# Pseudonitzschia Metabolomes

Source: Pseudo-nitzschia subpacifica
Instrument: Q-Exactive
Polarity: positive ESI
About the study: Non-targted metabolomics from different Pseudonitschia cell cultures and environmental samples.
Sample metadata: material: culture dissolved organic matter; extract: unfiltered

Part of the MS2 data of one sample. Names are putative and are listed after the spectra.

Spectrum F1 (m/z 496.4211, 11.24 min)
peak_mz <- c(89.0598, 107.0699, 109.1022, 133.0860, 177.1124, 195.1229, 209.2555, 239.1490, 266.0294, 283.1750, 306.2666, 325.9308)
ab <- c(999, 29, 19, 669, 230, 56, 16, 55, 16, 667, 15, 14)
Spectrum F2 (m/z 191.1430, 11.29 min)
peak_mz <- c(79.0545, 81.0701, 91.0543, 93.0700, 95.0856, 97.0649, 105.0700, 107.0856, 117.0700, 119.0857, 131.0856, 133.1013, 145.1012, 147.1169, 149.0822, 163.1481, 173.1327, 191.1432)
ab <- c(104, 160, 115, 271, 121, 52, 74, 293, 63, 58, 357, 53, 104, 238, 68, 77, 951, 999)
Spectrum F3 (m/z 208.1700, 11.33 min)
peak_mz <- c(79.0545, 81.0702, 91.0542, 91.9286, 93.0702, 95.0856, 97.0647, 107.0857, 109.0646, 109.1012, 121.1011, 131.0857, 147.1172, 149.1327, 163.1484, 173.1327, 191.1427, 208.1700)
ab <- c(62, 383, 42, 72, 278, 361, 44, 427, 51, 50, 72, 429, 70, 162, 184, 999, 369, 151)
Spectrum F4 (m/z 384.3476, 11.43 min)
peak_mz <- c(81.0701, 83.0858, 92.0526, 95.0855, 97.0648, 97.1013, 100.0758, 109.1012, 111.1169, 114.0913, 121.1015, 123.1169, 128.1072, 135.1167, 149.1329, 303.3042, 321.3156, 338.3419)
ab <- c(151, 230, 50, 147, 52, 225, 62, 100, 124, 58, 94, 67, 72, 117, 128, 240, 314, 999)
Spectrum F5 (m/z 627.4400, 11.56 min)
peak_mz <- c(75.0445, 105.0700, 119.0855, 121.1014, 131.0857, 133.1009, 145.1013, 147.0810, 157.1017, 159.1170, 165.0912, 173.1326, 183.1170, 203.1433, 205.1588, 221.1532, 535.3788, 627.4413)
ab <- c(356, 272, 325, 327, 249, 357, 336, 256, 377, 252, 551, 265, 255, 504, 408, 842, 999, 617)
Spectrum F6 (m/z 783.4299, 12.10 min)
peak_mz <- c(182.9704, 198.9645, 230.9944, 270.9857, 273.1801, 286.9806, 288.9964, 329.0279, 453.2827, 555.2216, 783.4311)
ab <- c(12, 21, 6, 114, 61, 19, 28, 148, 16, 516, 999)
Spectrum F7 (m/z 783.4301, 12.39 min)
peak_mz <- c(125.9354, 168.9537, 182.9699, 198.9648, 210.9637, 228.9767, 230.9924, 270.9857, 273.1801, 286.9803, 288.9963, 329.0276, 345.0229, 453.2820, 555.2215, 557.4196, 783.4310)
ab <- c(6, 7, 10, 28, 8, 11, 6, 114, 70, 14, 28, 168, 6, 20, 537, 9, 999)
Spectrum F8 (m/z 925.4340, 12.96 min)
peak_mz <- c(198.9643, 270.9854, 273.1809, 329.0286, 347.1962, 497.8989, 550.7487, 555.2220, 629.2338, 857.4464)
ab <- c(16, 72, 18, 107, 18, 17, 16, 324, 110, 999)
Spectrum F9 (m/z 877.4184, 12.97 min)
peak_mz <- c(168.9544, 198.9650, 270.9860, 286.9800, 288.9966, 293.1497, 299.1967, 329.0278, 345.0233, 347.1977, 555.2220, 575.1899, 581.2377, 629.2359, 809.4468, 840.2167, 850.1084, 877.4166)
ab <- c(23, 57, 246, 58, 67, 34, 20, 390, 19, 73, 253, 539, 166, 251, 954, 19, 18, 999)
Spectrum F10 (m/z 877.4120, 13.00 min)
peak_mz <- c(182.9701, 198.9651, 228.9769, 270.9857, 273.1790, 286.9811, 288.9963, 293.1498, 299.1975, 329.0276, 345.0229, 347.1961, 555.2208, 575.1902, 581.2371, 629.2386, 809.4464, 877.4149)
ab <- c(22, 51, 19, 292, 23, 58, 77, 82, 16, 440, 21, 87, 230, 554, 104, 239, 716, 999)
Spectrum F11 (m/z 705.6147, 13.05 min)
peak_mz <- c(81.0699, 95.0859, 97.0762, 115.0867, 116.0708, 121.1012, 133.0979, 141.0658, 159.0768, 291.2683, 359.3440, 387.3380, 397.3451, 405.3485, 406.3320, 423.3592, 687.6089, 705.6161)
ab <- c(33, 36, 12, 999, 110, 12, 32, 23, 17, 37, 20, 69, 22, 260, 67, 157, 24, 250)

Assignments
F1 (496.4211): Likely formula C26H54O7 ([M+NH4]+, ion C26H58NO7+). Class: Organooxygen compounds.
Chance of each structure for C26H54O7 [M+NH4]+: 3,6,9,12,15,18-Hexaoxadotriacontan-1-ol, CCCCCCCCCCCCCCOCCOCCOCCOCCOCCOCCO: 30% | CCCCCCCCCCCCC(C)OCCOCCOCCOCCOCCOCCO (in silico): 7% | other: 63%
F2 (191.1430): The ion is C13H19O+.
F3 (208.1700): The ion is C13H22NO+.
F4 (384.3476): Likely formula C23H45NO3 ([M+H]+, ion C23H46NO3+).
Chance of each structure for C23H45NO3 [M+H]+: 23-amino-23-oxotricosanoic acid, NC(=O)CCCCCCCCCCCCCCCCCCCCCC(=O)O: 14% | other: 86%
F5 (627.4400): Level 4: C42H58O4 | [M+H]+.
F6 (783.4299): Unknown.
F7 (783.4301): No confident match or formula.
F8 (925.4340): Unassigned.
F9 (877.4184): Unknown.
F10 (877.4120): No confident match or formula.
F11 (705.6147): Likely formula C43H80N2O5 ([M+H]+, ion C43H81N2O5+). Class: Carboxylic acids and derivatives.
Chance of each structure for C43H80N2O5 [M+H]+: CCCCCCCCC=CCCCCCCCC(=O)OC(CCCCCCCC=CCCCCCCCC)CC(=O)NC(CCCN)C(=O)O (in silico): 19% | CCCCCCCCC=CCCCCCCCC(=O)OC(C=CCCCCCCCC)CCCCCCCCC(=O)NC(CCCN)C(=O)O: 6% | other: 75%
